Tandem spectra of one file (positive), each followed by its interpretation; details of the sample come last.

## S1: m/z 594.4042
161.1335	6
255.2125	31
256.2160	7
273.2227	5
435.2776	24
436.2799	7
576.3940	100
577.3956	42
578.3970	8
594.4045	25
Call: Not annotated. Elutes at 241 s.

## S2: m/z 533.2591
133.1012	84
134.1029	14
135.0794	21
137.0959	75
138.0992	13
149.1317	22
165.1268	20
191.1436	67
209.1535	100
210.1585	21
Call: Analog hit: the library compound | CC1=C(C=CC(C)OC2OC(CO)C(O)C(O)C2OC2OCC(O)(CO)C2O)C(C)(C)CC(=O)C1 | [M+H]+ | delta +30.0106 | +CH2O. Ion C25H41O12+, neutral C25H40O12. Treat the relationship as a lead only. Elutes at 220 s.
Annotated peaks: m/z 133.1012 C10H13+; m/z 135.0794 C9H11O+; m/z 137.0959 C9H13O+; m/z 149.1317 C11H17+; m/z 165.1268 C11H17O+; m/z 191.1436 C13H19O+; m/z 209.1535 C13H21O2+

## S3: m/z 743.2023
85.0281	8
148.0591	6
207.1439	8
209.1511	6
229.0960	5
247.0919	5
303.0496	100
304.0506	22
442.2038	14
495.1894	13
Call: Ion formula C32H39O20+; adduct and structure open. Elutes at 219 s.
Annotated peaks: m/z 85.0281 C4H5O2+; m/z 303.0496 C15H11O7+

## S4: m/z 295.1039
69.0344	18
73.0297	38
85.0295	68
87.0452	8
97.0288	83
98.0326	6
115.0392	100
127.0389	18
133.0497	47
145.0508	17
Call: Ion formula C11H19O9+; adduct and structure open. Elutes at 241 s.
Annotated peaks: m/z 69.0344 C4H5O+; m/z 97.0288 C5H5O2+; m/z 115.0392 C5H7O3+; m/z 127.0389 C6H7O3+; m/z 133.0497 C5H9O4+

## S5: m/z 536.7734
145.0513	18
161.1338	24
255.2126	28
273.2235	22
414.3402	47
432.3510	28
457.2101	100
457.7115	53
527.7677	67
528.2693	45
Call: Unknown. Elutes at 243 s.

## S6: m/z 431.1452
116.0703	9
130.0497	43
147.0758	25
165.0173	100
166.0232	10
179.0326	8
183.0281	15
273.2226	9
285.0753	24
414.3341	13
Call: Likely formula C21H22N2O8 ([M+H]+, ion C21H23N2O8+). Elutes at 235 s.
Annotated peaks: m/z 116.0703 C5H10NO2+; m/z 130.0497 C5H8NO3+; m/z 147.0758 C5H11N2O3+; m/z 165.0173 C8H5O4+; m/z 183.0281 C8H7O5+; m/z 285.0753 C16H13O5+

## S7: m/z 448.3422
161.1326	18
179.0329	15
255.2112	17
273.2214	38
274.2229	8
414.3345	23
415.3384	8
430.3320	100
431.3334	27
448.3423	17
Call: Ion formula C27H46NO4+; adduct and structure open. Likely class: Steroids and steroid derivatives. Elutes at 247 s.
Annotated peaks: m/z 161.1326 C12H17+; m/z 179.0329 C9H7O4+; m/z 255.2112 C19H27+; m/z 273.2214 C19H29O+; m/z 430.3320 C27H44NO3+ loss of H2O; m/z 448.3423 C27H46NO4+ precursor

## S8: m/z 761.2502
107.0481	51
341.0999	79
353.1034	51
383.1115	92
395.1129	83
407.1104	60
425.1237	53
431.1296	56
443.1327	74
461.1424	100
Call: Likely formula C33H44O20 ([M+H]+, ion C33H45O20+). Elutes at 205 s.
Annotated peaks: m/z 107.0481 C7H7O+; m/z 341.0999 C19H17O6+; m/z 383.1115 C21H19O7+; m/z 395.1129 C22H19O7+; m/z 407.1104 C23H19O7+; m/z 443.1327 C23H23O9+; m/z 461.1424 C23H25O10+

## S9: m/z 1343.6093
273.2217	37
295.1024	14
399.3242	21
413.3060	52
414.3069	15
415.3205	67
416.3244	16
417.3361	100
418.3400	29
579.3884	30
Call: Not annotated. Elutes at 263 s.

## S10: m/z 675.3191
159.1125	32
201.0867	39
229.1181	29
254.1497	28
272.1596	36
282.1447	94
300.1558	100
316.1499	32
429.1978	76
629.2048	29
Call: Likely formula C28H46N6O13 ([M+H]+, ion C28H47N6O13+). Elutes at 200 s.
Annotated peaks: m/z 159.1125 C7H15N2O2+; m/z 201.0867 C8H13N2O4+; m/z 229.1181 C10H17N2O4+; m/z 254.1497 C12H20N3O3+; m/z 272.1596 C12H22N3O4+; m/z 282.1447 C13H20N3O4+; m/z 300.1558 C13H22N3O5+; m/z 316.1499 C13H22N3O6+
Ranked candidates for C28H46N6O13 [M+H]+: CC(=O)NC(C)C(=O)NC(CO)C(=O)NC(C(=O)NC(CCC(=O)O)C(=O)NC(C(=O)NC(CCC(=O)O)C(=O)O)C(C)C)C(C)C (in silico) (0.15); something else (0.85)

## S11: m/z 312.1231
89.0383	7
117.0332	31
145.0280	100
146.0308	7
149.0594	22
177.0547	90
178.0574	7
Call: Ion formula C18H18NO4+; adduct and structure open. Elutes at 230 s.
Annotated peaks: m/z 89.0383 C7H5+; m/z 117.0332 C8H5O+; m/z 145.0280 C9H5O2+; m/z 149.0594 C9H9O2+; m/z 177.0547 C10H9O3+

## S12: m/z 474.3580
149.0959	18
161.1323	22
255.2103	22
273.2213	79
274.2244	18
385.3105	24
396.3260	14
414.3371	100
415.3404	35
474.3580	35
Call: Ion formula C29H48NO4+; adduct and structure open. Likely class: Steroids and steroid derivatives. Elutes at 256 s.
Annotated peaks: m/z 149.0959 C10H13O+; m/z 161.1323 C12H17+; m/z 255.2103 C19H27+; m/z 273.2213 C19H29O+; m/z 385.3105 C26H41O2+ loss of C3H7NO2; m/z 396.3260 C27H42NO+ loss of C2H6O3; m/z 414.3371 C27H44NO2+ loss of C2H4O2; m/z 474.3580 C29H48NO4+ precursor

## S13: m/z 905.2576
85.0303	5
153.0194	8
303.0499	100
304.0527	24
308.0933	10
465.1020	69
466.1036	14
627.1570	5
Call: Likely formula C38H48O25 ([M+H]+, ion C38H49O25+). Likely class: Flavonoids. Elutes at 183 s.
Annotated peaks: m/z 303.0499 C15H11O7+; m/z 465.1020 C21H21O12+; m/z 627.1570 C27H31O17+

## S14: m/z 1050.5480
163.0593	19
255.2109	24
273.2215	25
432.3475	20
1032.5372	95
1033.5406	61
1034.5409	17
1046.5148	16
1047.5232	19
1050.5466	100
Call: Likely formula C50H83NO22 ([M+H]+, ion C50H84NO22+). Likely class: Steroids and steroid derivatives. Elutes at 247 s.
Annotated peaks: m/z 163.0593 C6H11O5+; m/z 255.2109 C19H27+; m/z 273.2215 C19H29O+; m/z 432.3475 C27H46NO3+; m/z 1032.5372 C50H82NO21+ loss of H2O; m/z 1033.5406 C50H83NO21+•; m/z 1050.5466 C50H84NO22+ precursor
Ranked candidates for C50H83NO22 [M+H]+: Lycoperoside H, CC1CNC2C(C)C3C(CC4C5CCC6CC(OC7OC(CO)C(OC8OC(CO)C(O)C(OC9OCC(O)C(O)C9O)C8OC8OC(CO)C(O)C(O)C8O)C(O)C7O)CCC6(C)C5CCC43C)OC2(O)C1 (0.18); CC1CNC2(OC3CC4C5CCC6CC(OC7OC(CO)C(OC8OC(CO)C(O)C(OC9OCC(O)C(O)C9O)C8OC8OC(CO)C(O)C(O)C8O)C(O)C7O)CCC6(C)C5CCC4(C)C3C2C)C(O)C1 (in silico) (0.15); something else (0.67)

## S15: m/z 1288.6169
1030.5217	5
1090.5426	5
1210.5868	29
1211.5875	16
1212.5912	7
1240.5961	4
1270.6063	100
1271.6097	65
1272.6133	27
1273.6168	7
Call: Ion formula C58H98NO30+; adduct and structure open. This ion alone may not settle the call. Elutes at 238 s.
Annotated peaks: m/z 1210.5868 C56H92NO27+ loss of C2H6O3; m/z 1211.5875 C53H95O30+ loss of C5H3N; m/z 1240.5961 C57H94NO28+ loss of CH4O2; m/z 1270.6063 C58H96NO29+ loss of H2O; m/z 1271.6097 C58H97NO29+•

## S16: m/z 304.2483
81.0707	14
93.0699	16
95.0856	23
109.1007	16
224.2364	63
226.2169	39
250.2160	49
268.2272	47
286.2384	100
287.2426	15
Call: Likely formula C16H33NO4 ([M+H]+, ion C16H34NO4+). Elutes at 225 s.
Annotated peaks: m/z 81.0707 C6H9+; m/z 93.0699 C7H9+; m/z 95.0856 C7H11+; m/z 109.1007 C8H13+; m/z 224.2364 C15H30N+ loss of CH4O4; m/z 226.2169 C14H28NO+ loss of C2H6O3; m/z 250.2160 C16H28NO+ loss of 3 H2O; m/z 268.2272 C16H30NO2+ loss of 2 H2O; m/z 286.2384 C16H32NO3+ loss of H2O

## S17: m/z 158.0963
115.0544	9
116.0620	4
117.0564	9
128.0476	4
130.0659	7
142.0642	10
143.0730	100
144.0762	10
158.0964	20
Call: Ion formula C11H12N+; adduct and structure open. Possibly formed in the source. Elutes at 176 s.
Annotated peaks: m/z 115.0544 C9H7+ loss of C2H5N; m/z 130.0659 C9H8N+ loss of C2H4; m/z 142.0642 C10H8N+ loss of CH4; m/z 143.0730 C10H9N+•; m/z 158.0964 C11H12N+ precursor

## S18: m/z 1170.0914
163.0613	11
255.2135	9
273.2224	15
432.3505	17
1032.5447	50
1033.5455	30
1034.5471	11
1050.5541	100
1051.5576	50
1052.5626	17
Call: Unassigned. Elutes at 242 s.

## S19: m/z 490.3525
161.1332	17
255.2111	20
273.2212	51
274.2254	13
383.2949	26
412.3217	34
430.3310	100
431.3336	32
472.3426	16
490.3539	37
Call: Likely formula C29H47NO5 ([M+H]+, ion C29H48NO5+). Elutes at 262 s.
Annotated peaks: m/z 161.1332 C12H17+; m/z 255.2111 C19H27+; m/z 273.2212 C19H29O+; m/z 383.2949 C26H39O2+; m/z 412.3217 C27H42NO2+ loss of C2H6O3; m/z 430.3310 C27H44NO3+ loss of C2H4O2; m/z 472.3426 C29H46NO4+ loss of H2O; m/z 490.3539 C29H48NO5+ precursor
Ranked candidates for C29H47NO5 [M+H]+: CC(=O)OC1CC(CO)CNC12OC1CC3C4CCC5CC(O)CCC5(C)C4CCC3(C)C1C2C (in silico) (0.15); CC(=O)OC1CCC2(C)C(CCC3C2CCC2(C)C3CC3OC4(NCC(CO)CC4O)C(C)C32)C1 (in silico) (0.03); something else (0.82)

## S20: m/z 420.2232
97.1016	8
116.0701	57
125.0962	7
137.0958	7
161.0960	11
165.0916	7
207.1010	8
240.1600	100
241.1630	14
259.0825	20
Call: Likely formula C19H33NO9 ([M+H]+, ion C19H34NO9+). Elutes at 209 s.
Annotated peaks: m/z 97.1016 C7H13+; m/z 116.0701 C5H10NO2+; m/z 125.0962 C8H13O+; m/z 137.0958 C9H13O+; m/z 161.0960 C11H13O+; m/z 165.0916 C10H13O2+; m/z 207.1010 C12H15O3+; m/z 240.1600 C13H22NO3+

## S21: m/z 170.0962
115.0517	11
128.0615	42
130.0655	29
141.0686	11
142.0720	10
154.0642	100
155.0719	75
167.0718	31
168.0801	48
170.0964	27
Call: Ion formula C12H12N+; adduct and structure open. Elutes at 178 s.
Annotated peaks: m/z 128.0615 C10H8+•; m/z 130.0655 C9H8N+ loss of C3H4; m/z 154.0642 C11H8N+ loss of CH4; m/z 155.0719 C11H9N+•; m/z 170.0964 C12H12N+ precursor

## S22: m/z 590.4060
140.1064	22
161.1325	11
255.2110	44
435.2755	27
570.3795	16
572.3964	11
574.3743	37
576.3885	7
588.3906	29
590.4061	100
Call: Ion formula probably C34H56NO7+. Elutes at 259 s.
Annotated peaks: m/z 140.1064 C8H14NO+; m/z 161.1325 C12H17+; m/z 255.2110 C19H27+; m/z 435.2755 C25H39O6+; m/z 572.3964 C34H54NO6+ loss of H2O; m/z 574.3743 C33H52NO7+ loss of CH4; m/z 576.3885 C33H54NO7+ loss of CH2; m/z 590.4061 C34H56NO7+ precursor

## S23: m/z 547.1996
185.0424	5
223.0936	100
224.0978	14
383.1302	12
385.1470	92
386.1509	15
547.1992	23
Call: Likely formula C22H36O14 ([M+Na]+, ion C22H36NaO14+). Elutes at 201 s.
Annotated peaks: m/z 185.0424 C6H10NaO5+; m/z 223.0936 C10H16NaO4+; m/z 383.1302 C16H24NaO9+; m/z 385.1470 C16H26NaO9+; m/z 547.1992 C22H36NaO14+ precursor

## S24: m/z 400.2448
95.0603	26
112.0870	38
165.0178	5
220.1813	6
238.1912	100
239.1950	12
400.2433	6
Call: Likely formula C19H33N3O6 ([M+H]+, ion C19H34N3O6+). Elutes at 233 s.
Annotated peaks: m/z 95.0603 C5H7N2+; m/z 112.0870 C5H10N3+; m/z 165.0178 C8H5O4+; m/z 220.1813 C13H22N3+; m/z 238.1912 C13H24N3O+; m/z 400.2433 C19H34N3O6+ precursor
Ranked candidates for C19H33N3O6 [M+H]+: CCCCCCCC(=O)NCCc1cncn1C1OC(CO)C(O)C(O)C1O (in silico) (0.18); something else (0.82)

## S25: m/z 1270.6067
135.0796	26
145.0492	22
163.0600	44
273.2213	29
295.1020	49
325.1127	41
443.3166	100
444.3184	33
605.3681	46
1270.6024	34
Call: Ion formula C58H96NO29+; adduct and structure open. Elutes at 236 s.
Annotated peaks: m/z 135.0796 C9H11O+; m/z 145.0492 C6H9O4+; m/z 163.0600 C6H11O5+; m/z 273.2213 C19H29O+; m/z 295.1020 C11H19O9+; m/z 325.1127 C12H21O10+; m/z 443.3166 C28H43O4+; m/z 1270.6024 C58H96NO29+ precursor
Ranked candidates for C58H95NO29 [M+H]+: Esculeoside A, CC(=O)OC1CC(COC2OC(CO)C(O)C(O)C2O)CNC12OC1CC3C4CCC5CC(OC6OC(CO)C(OC7OC(CO)C(O)C(OC8OCC(O)C(O)C8O)C7OC7OC(CO)C(O)C(O)C7O)C(O)C6O)CCC5(C)C4CCC3(C)C1C2C (0.30); CC(=O)OC1C(OC2OC(CO)C(O)C(O)C2O)C(C)CNC12OC1CC3C4CCC5CC(OC6OC(CO)C(OC7OC(CO)C(O)C(OC8OCC(O)C(O)C8O)C7OC7OC(CO)C(O)C(O)C7O)C(O)C6O)CCC5(C)C4CCC3(C)C1C2C (0.04); something else (0.66)

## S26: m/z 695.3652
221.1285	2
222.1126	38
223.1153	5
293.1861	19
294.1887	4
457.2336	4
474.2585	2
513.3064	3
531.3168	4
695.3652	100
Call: Likely formula C37H50N4O9 ([M+H]+, ion C37H51N4O9+). Elutes at 221 s.
Annotated peaks: m/z 221.1285 C12H17N2O2+; m/z 222.1126 C12H16NO3+; m/z 293.1861 C16H25N2O3+; m/z 457.2336 C25H33N2O6+; m/z 474.2585 C25H36N3O6+; m/z 531.3168 C28H43N4O6+; m/z 695.3652 C37H51N4O9+ precursor
Ranked candidates for C37H50N4O9 [M+H]+: NCCCN(CCCCN(CCCNC(=O)CCc1ccc(O)c(O)c1)C(=O)CCc1ccc(O)c(O)c1)C(=O)CCc1ccc(O)c(O)c1 (0.19); O=C(CCc1ccc(O)c(O)c1)NCCCNCCCCN(CCCNC(=O)CCc1ccc(O)c(O)c1)C(=O)CCc1ccc(O)c(O)c1 (in silico) (0.19); something else (0.62)

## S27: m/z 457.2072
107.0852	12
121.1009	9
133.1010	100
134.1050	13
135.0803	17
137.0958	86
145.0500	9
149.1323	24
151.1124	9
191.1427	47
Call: Ion formula C22H33O10+; adduct and structure open. Elutes at 258 s.
Annotated peaks: m/z 107.0852 C8H11+; m/z 121.1009 C9H13+; m/z 133.1010 C10H13+; m/z 135.0803 C9H11O+; m/z 137.0958 C9H13O+; m/z 145.0500 C6H9O4+; m/z 149.1323 C11H17+; m/z 151.1124 C10H15O+; m/z 191.1427 C13H19O+

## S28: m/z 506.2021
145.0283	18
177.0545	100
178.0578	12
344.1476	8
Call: Ion formula C25H32NO10+; adduct and structure open. Elutes at 231 s.
Annotated peaks: m/z 145.0283 C9H5O2+; m/z 177.0545 C10H9O3+; m/z 344.1476 C19H22NO5+

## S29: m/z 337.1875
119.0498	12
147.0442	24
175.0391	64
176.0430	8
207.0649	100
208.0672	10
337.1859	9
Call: Sinapoylagmatine, COc1cc(C=CC(=O)NCCCCN=C(N)N)cc(OC)c1O or a close isomer (C16H24N4O4, [M+H]+). Likely class: Cinnamic acids and derivatives. Elutes at 197 s.
Annotated peaks: m/z 119.0498 C8H7O+; m/z 147.0442 C9H7O2+; m/z 175.0391 C10H7O3+; m/z 207.0649 C11H11O4+; m/z 337.1859 C16H25N4O4+ precursor
Ranked candidates for C16H24N4O4 [M+H]+: Sinapoylagmatine, COc1cc(C=CC(=O)NCCCCN=C(N)N)cc(OC)c1O (0.44); something else (0.56)

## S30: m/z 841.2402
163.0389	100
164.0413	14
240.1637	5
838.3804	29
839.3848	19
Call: Unassigned. Elutes at 206 s.

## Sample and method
Source given for the study: food metagenome
Acquired on: maXis
Run details: material: tomato; method: C18 reversed-phase UHPLC, maXis Impact, positive mode; extract: ethanol; time: Day 0
Study: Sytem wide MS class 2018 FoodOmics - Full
